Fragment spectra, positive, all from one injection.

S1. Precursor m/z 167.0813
121.0763|100 (C7H9N2+ (loss of CH2O2)), 122.0833|38 (C7H10N2+•), 108.0696|37, 167.0816|12 (C8H11N2O2+ precursor), 84.9606|9, 149.0685|8,
126.0427|7, 107.0598|7 (C6H7N2+ (loss of C2H4O2)), 123.0863|6, 94.0674|5, 80.9445|5
Annotation: Ion C8H11N2O2+, likely [M+H]+ of C8H10N2O2; structure open. Estimated probability 0.99. Elutes at 1.4 min.

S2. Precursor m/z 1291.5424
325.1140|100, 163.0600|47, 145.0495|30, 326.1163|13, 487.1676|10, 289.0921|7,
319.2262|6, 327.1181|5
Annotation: [M+H]+, C56H90O33, C(=O)(OC1OC(CO)C(O)C(OC2OC(CO)C(O)C(O)C2O)C1OC1OC(CO)C(O)C(O)C1O)C1(C)CCCC2(C)C3CCC4(OC5OC(CO)C(O)C(OC6OC(CO)C(O)C(O)C6O)C5OC5OC(CO)C(O)C(O)C5O)CC3(CCC12)CC4=C, Rebaudioside m [level 2] Stereochemistry is not determined. Elutes at 4.7 min.

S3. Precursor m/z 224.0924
149.0236|100 (C8H5O3+ (loss of C3H9NO)), 132.0811|40 (C9H10N+ (loss of C2H4O4)), 121.0283|16 (C7H5O2+ (loss of C4H9NO2)), 105.0698|13 (C8H9+ (loss of C3H5NO4)), 117.0558|8, 150.0266|8,
178.0862|5 (C10H12NO2+ (loss of CH2O2)), 84.0451|4 (C4H6NO+ (loss of C7H8O3))
Annotation: Ion formula C11H14NO4+; adduct and structure open. Estimated probability 0.99. Elutes at 0.6 min.
Ranked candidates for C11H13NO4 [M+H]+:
N-(3-hydroxypropyl)-1,3-benzodioxole-5-carboxamide, O=C(NCCCO)c1ccc2c(c1)OCO2, p=0.06
4-(3-hydroxypropylcarbamoyl)benzoic acid, O=C(O)c1ccc(C(=O)NCCCO)cc1, p=0.04
none of these, p=0.90

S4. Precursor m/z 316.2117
102.0918|100 (C5H12NO+), 123.1170|43 (C9H15+ (loss of C7H15NO5)), 316.2159|21 (C16H30NO5+ precursor), 115.0390|15 (C5H7O3+), 81.0698|13 (C6H9+), 128.1073|9 (C7H14NO+ (loss of C9H16O4)),
103.0930|5, 84.0807|4 (C5H10N+)
Annotation: Ion C16H30NO5+, likely [M+H]+ of C16H29NO5; structure open. Likely class: Fatty Acyls. Estimated probability 0.91. Elutes at 2.5 min.
Ranked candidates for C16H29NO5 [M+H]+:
COC(=O)CCC(=O)OCCN1C(C)(C)CC(O)CC1(C)C, p=0.11
CC1(C)CC(OC(=O)CCCC(=O)O)CC(C)(C)N1CCO (in silico), p=0.03
COC(=O)CCC(=O)OC1CC(C)(C)N(CCO)C(C)(C)C1 (in silico), p=0.03
none of these, p=0.83

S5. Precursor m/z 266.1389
163.0384|100 (C9H7O3+ caffeoyl acylium), 207.0650|86 (C11H11O4+ from *CCOC(=O)C=Cc1ccc(O)c(O)c1), 135.0436|21 (C8H7O2+ from *C=Cc1ccc(O)c(O)c1), 145.0290|18 (C9H5O2+ (loss of C5H15NO2)), 208.0705|14, 117.0339|9 (C8H5O+ (loss of C6H15NO3)),
164.0425|8
Annotation: Putatively Caffeoylcholine (C14H20NO4, [M]+): O(CC[N+](C)(C)C)C(=O)C=Cc1ccc(O)c(O)c1. Elutes at 1.1 min.

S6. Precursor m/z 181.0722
138.0662|100 (C6H8N3O+ (loss of HNCO)), 181.0724|52 (C7H9N4O2+ precursor), 110.0714|30 (C5H8N3+ (loss of C2HNO2)), 163.0619|22 (C7H7N4O+ (loss of H2O)), 123.0429|21 (C5H5N3O+•), 122.0588|19 (C5H6N4+•),
113.0347|13 (C4H5N2O2+ (loss of C3H4N2)), 108.0561|11 (C5H6N3+ (loss of C2H3NO2)), 137.0822|11 (C6H9N4+ (loss of CO2)), 135.0663|9 (C6H7N4+ (loss of CH2O2)), 83.0611|8 (C4H7N2+ (loss of C3H2N2O2)), 139.0690|7,
109.0398|4 (C5H5N2O+ (loss of C2H4N2O))
Annotation: [M+H]+, C7H8N4O2, Cn1cnc2c1c(=O)[nH]c(=O)n2C, Theobromine [level 2] Isomers are not excluded. Elutes at 0.7 min.

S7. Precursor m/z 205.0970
146.0598|100 (C9H8NO+ (loss of C2H5NO)), 118.0654|97 (C8H8N+ from *c1c[nH]c2ccccc12), 144.0799|48, 143.0726|40 (C10H9N+•), 132.0814|30 (C9H10N+ from *Cc1c[nH]c2ccccc12), 142.0650|23 (C10H8N+ (loss of CH5NO2)),
170.0602|21 (C11H8NO+ (loss of H2O + NH3)), 130.0664|17, 115.0538|17 (C9H7+ (loss of C2H6N2O2)), 188.0730|15, 159.0925|15 (C10H11N2+ tryptophan immonium), 147.0649|11,
117.0665|9 (C4H9N2O2+ (loss of C7H4)), 119.0668|8, 91.0543|7 (C7H7+ (loss of C4H6N2O2)), 116.0568|6
Annotation: C11H12N2O2, seen as [M+H]+. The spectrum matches Tryptophan, NC(Cc1c[nH]c2ccccc12)C(=O)O (MSI level 2). Stereochemistry is not determined. Elutes at 0.9 min.

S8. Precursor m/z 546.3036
546.3025|100 (C26H40N7O6+ precursor), 268.1410|35 (C11H18N5O3+), 251.1124|18, 399.2383|17, 286.1505|12 (C11H20N5O4+), 240.1468|12 (C10H18N5O2+),
86.0966|8 (C5H12N+), 120.0810|6 (C8H10N+), 400.2394|6, 226.1171|6, 209.0891|5 (C5H13N4O5+), 163.0406|5,
269.1381|5 (C14H21O5+), 166.0888|4, 112.0885|4, 336.2071|4 (C21H26N3O+), 279.1650|4, 231.1141|4,
353.2251|4, 115.0878|4
Annotation: Ion C26H40N7O6+, likely [M+H]+ of C26H39N7O6; structure open. Estimated probability 0.97. Elutes at 3.8 min.
Ranked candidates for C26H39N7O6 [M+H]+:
CC(C)CC(NC(=O)C(CCCNC(=N)N)NC(=O)C1CCC(=O)N1)C(=O)NC(Cc1ccccc1)C(=O)O (in silico), p=0.09
CCC(C)C(NC(=O)C(CCCNC(=N)N)NC(=O)C1CCC(=O)N1)C(=O)NC(Cc1ccccc1)C(=O)O (in silico), p=0.08
none of these, p=0.83

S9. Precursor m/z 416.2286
202.1072|100 (C9H16NO4+), 145.0494|29 (C6H9O4+), 416.2303|13 (C20H34NO8+ precursor), 123.1164|11 (C9H15+), 216.1243|10 (C10H18NO4+), 203.1100|10,
228.1238|7 (C11H18NO4+ (loss of C9H16O4))
Annotation: Ion C20H34NO8+, likely [M+H]+ of C20H33NO8; structure open. Estimated probability 0.94. Elutes at 3.4 min.
Ranked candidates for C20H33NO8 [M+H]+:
COC(=O)CCC(=O)OC1CC(C)(C)N(CCOC(=O)CCC(=O)O)C(C)(C)C1 (in silico), p=0.21
none of these, p=0.79

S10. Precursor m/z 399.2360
399.2353|100 (C17H31N6O5+ precursor), 197.1285|78 (C10H17N2O2+), 158.0925|42 (C6H12N3O2+), 175.1184|34 (C6H15N4O2+), 116.0706|24 (C5H10NO2+), 129.0643|14,
86.0969|14 (C5H12N+), 198.1333|9, 84.0450|8 (C4H6NO+), 115.0870|7 (C5H11N2O+), 112.0865|6 (C5H10N3+), 159.0967|6,
311.2053|6 (C10H27N6O5+ (loss of C7H4)), 156.1149|5, 225.1228|5 (C11H17N2O3+ (loss of C6H14N4O2)), 176.1216|5, 271.1784|4, 133.0952|4,
130.0968|3 (C5H12N3O+)
Annotation: Ion C17H31N6O5+, likely [M+H]+ of C17H30N6O5; structure open. Likely class: Polypeptides. Estimated probability 0.97. Elutes at 0.9 min.
Ranked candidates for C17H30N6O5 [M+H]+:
CC(C)CC(NC(=O)C1CCC(=O)N1)C(=O)NC(CCCN=C(N)N)C(=O)O, p=0.45
Pyroglutamylisoleucylarginine, CCC(C)C(NC(=O)C1CCC(=O)N1)C(=O)NC(CCCN=C(N)N)C(=O)O, p=0.12
none of these, p=0.43

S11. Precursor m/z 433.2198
286.1507|100 (C11H20N5O4+ (loss of C9H9NO)), 433.2194|64 (C20H29N6O5+ precursor), 209.0911|26 (C8H11N5O2+•), 305.1634|15, 120.0816|15 (C8H10N+), 115.0858|12,
166.0863|12 (C9H12NO2+), 181.0990|11, 287.1537|10, 251.1168|9, 269.1230|8, 227.1030|8 (C10H15N2O4+),
226.1234|7 (C15H16NO+), 240.1472|7, 112.0871|7 (C5H10N3+), 129.0649|6, 268.1426|6, 95.0604|5 (C5H7N2+),
116.0712|4 (C5H10NO2+), 263.1352|4 (C9H19N4O5+ (loss of C11H10N2))
Annotation: Ion C20H29N6O5+, likely [M+H]+ of C20H28N6O5; structure open. Estimated probability 0.98. Elutes at 2.8 min.
Ranked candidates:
N=C(N)NCCCC(NC(=O)C1CCC(=O)N1)C(=O)NC(Cc1ccccc1)C(=O)O as [M+H]+ (in silico), p=0.14
Glu-Arg-Phe, NC(N)=NCCCC(NC(=O)C(N)CCC(=O)O)C(=O)NC(Cc1ccccc1)C(=O)O as [M+H-H2O]+, p=0.04
none of these, p=0.82

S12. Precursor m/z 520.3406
184.0735|100 (C5H15NO4P+), 104.1074|22 (C5H14NO+), 520.3399|18 (C26H51NO7P+ precursor), 124.9999|8 (C2H6O4P+), 185.0770|6, 86.0969|4 (C5H12N+)
Annotation: lysophosphatidylcholine; LPC 18:2; C26H50NO7P; [M+H]+. Double-bond position and branching are not determined. Elutes at 6.8 min.

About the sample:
Source given for the study: food metagenome
Instrument: maXis
Sample: beverage category: plant; material: chocolate almond milk, Silk; extract: ethanol extraction; method: C18 RP-UHPLC, positive mode, Bruker maXis Impact
Project: GFOP beverage
Repository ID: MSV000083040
